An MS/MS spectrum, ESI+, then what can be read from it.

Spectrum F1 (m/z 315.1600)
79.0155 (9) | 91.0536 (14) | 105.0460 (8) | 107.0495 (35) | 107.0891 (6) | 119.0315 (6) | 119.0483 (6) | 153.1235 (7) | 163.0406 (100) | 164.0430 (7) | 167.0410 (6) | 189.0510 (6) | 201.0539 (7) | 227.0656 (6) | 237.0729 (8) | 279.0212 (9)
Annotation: C19H23O4+; most likely C19H22O4 as [M+H]+. No structure assigned. Likely class: Coumarins and derivatives. Observed at 3.4 min.

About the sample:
Instrument: Maxis II HD Bruker q-TOF
Study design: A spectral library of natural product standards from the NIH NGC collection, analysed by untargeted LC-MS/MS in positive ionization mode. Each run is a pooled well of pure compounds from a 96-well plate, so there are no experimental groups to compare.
Run type: standard
Material: 7-methoxy-1-methyl-3,4-dihydro-2H-pyrido[3,4-b]indole
Study: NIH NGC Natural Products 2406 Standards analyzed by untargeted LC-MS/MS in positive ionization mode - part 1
Keywords: Natural Products, NIH, Standards, Spectral libraries, Pure compounds
Accession: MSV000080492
